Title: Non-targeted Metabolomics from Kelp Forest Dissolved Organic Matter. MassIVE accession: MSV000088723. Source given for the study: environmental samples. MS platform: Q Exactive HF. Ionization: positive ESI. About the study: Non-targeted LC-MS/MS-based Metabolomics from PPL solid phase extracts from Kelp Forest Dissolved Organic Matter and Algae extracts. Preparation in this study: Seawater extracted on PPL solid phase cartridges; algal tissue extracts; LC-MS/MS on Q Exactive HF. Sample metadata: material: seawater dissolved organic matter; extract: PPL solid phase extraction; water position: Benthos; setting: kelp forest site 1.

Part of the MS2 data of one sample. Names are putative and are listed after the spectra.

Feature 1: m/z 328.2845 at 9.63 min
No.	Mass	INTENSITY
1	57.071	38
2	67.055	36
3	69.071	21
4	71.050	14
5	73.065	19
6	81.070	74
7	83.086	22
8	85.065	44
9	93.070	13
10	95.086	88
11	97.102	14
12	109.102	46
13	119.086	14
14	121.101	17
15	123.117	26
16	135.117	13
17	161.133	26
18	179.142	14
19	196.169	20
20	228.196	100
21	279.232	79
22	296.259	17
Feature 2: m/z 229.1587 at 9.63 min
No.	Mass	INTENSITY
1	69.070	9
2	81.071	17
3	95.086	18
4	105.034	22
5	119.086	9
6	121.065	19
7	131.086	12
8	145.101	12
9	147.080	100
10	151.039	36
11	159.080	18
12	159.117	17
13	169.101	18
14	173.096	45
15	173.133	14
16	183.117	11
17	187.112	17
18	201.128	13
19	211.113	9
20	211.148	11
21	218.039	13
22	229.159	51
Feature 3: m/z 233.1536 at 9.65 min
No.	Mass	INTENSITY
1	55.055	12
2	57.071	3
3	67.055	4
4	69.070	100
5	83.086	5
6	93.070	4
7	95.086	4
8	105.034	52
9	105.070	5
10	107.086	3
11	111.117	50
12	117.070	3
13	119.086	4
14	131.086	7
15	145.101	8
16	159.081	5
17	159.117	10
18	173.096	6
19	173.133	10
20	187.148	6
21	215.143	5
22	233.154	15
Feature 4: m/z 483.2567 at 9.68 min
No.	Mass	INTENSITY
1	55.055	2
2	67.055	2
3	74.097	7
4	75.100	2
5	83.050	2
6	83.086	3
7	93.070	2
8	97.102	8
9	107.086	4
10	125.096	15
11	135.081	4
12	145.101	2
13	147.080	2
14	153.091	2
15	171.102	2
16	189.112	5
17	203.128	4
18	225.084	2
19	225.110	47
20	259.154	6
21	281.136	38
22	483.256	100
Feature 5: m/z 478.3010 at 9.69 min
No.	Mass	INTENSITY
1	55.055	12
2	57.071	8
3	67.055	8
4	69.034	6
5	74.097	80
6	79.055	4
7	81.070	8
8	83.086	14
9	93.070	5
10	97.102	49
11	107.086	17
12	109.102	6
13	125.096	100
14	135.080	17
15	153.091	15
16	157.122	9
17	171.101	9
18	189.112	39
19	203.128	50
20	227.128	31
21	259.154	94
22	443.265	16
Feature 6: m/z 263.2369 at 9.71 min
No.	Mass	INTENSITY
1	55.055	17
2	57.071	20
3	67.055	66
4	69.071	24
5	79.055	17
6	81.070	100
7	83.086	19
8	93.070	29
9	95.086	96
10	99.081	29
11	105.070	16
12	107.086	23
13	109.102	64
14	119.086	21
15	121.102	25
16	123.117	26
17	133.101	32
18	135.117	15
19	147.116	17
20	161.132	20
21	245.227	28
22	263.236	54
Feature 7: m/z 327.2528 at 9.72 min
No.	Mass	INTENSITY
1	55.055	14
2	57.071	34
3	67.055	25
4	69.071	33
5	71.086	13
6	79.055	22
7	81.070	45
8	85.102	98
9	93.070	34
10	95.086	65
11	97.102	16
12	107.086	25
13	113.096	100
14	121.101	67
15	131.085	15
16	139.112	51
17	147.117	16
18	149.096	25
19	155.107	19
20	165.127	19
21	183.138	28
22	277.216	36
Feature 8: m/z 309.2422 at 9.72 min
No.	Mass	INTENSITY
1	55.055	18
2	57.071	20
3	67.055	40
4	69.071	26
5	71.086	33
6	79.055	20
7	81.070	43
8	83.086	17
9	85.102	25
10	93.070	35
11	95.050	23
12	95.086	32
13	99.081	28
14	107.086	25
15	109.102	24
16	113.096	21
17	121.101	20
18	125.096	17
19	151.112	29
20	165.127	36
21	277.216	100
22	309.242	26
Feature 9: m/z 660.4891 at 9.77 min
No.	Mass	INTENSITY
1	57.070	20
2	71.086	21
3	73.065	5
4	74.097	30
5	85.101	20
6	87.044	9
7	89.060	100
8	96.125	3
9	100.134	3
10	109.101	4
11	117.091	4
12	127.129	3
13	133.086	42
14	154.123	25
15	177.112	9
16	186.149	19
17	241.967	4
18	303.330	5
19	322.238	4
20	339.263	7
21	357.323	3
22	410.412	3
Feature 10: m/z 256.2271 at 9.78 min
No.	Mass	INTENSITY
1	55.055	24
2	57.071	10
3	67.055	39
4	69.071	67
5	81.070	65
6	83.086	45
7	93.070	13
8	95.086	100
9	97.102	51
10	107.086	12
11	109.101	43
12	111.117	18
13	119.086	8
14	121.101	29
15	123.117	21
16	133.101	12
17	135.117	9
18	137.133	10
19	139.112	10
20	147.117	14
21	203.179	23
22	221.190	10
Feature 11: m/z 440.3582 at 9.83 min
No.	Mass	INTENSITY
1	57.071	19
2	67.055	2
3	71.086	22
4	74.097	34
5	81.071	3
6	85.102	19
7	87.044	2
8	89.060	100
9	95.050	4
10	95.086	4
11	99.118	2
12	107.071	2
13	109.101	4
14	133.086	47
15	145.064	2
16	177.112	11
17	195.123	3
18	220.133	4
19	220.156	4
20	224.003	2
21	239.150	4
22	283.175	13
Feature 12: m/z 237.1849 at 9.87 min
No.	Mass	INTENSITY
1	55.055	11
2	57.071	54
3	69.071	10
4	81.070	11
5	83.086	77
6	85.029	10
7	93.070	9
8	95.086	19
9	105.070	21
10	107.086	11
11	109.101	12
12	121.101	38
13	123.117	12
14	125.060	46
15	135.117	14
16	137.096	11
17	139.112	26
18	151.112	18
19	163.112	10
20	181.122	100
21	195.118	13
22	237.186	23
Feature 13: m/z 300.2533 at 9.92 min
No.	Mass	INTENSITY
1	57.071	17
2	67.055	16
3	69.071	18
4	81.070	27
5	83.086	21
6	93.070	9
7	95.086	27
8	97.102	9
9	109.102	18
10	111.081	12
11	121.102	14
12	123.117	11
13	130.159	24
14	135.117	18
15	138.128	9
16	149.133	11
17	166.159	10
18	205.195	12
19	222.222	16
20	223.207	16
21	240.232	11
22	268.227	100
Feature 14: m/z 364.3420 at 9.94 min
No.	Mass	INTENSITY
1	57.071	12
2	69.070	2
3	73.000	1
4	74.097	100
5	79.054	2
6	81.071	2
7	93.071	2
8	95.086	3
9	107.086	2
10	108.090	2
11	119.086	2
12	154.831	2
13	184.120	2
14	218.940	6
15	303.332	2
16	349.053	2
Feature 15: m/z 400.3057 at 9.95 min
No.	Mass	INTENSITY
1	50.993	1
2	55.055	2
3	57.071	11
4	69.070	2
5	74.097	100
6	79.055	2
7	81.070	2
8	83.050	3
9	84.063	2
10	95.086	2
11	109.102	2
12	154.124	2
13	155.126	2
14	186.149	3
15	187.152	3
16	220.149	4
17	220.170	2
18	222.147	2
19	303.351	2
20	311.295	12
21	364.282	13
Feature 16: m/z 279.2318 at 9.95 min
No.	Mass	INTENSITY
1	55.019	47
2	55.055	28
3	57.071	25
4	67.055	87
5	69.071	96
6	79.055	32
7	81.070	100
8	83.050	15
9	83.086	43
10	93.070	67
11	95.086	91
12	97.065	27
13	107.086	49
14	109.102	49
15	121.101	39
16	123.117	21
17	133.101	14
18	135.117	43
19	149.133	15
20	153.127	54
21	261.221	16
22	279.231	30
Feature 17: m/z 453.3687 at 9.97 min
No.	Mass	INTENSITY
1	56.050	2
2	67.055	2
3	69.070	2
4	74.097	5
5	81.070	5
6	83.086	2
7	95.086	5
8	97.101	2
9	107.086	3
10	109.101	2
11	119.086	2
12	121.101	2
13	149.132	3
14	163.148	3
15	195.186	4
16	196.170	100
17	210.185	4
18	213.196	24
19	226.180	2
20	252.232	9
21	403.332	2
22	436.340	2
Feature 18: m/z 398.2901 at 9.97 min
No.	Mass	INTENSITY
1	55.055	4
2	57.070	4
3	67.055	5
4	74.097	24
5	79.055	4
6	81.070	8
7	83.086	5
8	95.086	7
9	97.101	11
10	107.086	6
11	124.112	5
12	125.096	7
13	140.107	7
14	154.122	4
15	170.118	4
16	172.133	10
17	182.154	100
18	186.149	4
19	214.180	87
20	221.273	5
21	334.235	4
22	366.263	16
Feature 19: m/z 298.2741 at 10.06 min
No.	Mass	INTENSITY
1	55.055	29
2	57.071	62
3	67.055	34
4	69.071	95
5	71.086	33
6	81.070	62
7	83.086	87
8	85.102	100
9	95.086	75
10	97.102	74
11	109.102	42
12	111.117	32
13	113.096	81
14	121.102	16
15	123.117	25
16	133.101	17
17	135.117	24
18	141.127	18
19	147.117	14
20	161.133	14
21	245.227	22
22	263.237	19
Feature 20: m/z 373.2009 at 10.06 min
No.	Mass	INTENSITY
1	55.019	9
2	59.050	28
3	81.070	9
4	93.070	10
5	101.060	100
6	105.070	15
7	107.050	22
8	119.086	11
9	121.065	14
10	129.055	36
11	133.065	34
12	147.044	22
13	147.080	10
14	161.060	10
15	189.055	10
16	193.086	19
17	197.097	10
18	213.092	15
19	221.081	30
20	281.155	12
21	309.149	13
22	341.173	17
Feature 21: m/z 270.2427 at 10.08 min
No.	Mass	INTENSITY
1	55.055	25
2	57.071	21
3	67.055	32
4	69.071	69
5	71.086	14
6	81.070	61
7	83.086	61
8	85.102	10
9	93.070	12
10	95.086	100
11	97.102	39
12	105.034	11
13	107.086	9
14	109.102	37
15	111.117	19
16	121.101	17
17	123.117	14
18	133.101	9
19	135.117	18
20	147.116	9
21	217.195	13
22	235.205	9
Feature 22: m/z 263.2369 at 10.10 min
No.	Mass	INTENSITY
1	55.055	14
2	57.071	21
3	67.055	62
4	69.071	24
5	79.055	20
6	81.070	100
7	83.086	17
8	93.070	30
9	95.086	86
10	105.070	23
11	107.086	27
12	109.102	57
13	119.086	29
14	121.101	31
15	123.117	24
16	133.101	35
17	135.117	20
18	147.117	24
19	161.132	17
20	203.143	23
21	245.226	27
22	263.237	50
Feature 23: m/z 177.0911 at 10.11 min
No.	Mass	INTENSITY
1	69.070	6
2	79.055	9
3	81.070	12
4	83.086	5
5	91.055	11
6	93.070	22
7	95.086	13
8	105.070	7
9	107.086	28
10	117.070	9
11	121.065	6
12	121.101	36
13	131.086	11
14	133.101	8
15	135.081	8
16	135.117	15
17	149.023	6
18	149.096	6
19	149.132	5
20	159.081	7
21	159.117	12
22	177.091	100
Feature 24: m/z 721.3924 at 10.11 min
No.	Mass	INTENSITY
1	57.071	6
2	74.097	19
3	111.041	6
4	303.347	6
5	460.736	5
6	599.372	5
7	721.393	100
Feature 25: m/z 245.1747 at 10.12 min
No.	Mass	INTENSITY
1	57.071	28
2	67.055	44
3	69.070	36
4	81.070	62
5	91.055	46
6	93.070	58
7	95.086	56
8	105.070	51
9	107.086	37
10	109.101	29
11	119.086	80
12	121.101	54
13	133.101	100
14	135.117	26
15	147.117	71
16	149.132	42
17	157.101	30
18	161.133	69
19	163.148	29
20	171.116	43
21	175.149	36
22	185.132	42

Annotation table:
1 (328.2845): Ion formula C19H38NO3+; adduct and structure open.
2 (229.1587): Ion formula C16H21O+; adduct and structure open. Confidence 1.00.
3 (233.1536): Ion formula C15H21O2+; adduct and structure open. Likely class: Benzene and substituted derivatives.
4 (483.2567): C23H40NaO9+; most likely C23H40O9 as [M+Na]+. No structure assigned. Confidence 0.96.
5 (478.3010): Ion formula C23H44NO9+; adduct and structure open. Confidence 1.00.
6 (263.2369): Unassigned.
7 (327.2528): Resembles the [M+H]+ spectrum of FA 18:2;O (m/z 297.2424); the precursor differs by +CH2O. That gives C19H34O4 ([M+H]+). Treat the relationship as a lead only.
8 (309.2422): Ion formula C19H33O3+; adduct and structure open.
9 (660.4891): Fragments: 154.123 C9H16NO+, 133.086 C6H13O3+, 89.060 C4H9O2+, 85.101 C6H13+, 71.086 C5H11+, 57.070 C4H9+. Ion formula C32H70NO12+; adduct and structure open. Likely class: Organooxygen compounds. Confidence 1.00.
10 (256.2271): Fragment formulas: 109.101 C8H13+, 97.102 C7H13+, 95.086 C7H11+, 83.086 C6H11+, 81.070 C6H9+, 69.071 C5H9+. Ion formula C15H30NO2+; adduct and structure open. Confidence 1.00.
11 (440.3582): Ion formula C22H50NO7+; adduct and structure open. Likely class: Organooxygen compounds.
12 (237.1849): C15H25O2+; most likely C15H24O2 as [M+H]+. No structure assigned.
13 (300.2533): C17H34NO3+; most likely C17H33NO3 as [M+H]+. No structure assigned.
14 (364.3420): Not annotated.
15 (400.3057): Ion formula C22H42NO5+; adduct and structure open. Confidence 0.96.
16 (279.2318): Peaks explained: 81.070 C6H9+, 69.071 C5H9+. Ion formula C18H31O2+; adduct and structure open. Likely class: Fatty Acyls. Confidence 1.00.
17 (453.3687): C26H49N2O4+; most likely C26H48N2O4 as [M+H]+. No structure assigned. Confidence 0.86.
18 (398.2901): Ion formula C22H40NO5+; adduct and structure open. Confidence 0.95.
19 (298.2741): Ion formula C18H36NO2+; adduct and structure open. Confidence 1.00.
20 (373.2009): Ion formula C22H29O5+; adduct and structure open. Confidence 1.00.
21 (270.2427): Ion formula C16H32NO2+; adduct and structure open. Confidence 0.99.
22 (263.2369): Fragment formulas: 133.101 C10H13+, 121.101 C9H13+, 109.102 C8H13+, 95.086 C7H11+, 81.070 C6H9+, 67.055 C5H7+. Ion formula C18H31O+; adduct and structure open. Confidence 1.00.
23 (177.0911): Ion formula C11H13O2+; adduct and structure open.
24 (721.3924): Unknown.
25 (245.1747): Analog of 3-HYDROXY-4-(SUCCIN-2-YL)-CARYOLANE delta-LACTONE (CC12CCC3C(CC3(C)C)C3(C1)OC(=O)CC(C(=O)O)C3CC2); mass difference -76.0313, -C6H4. So [M+H]+ of C13H24O4. The formula is firmer than the structure.
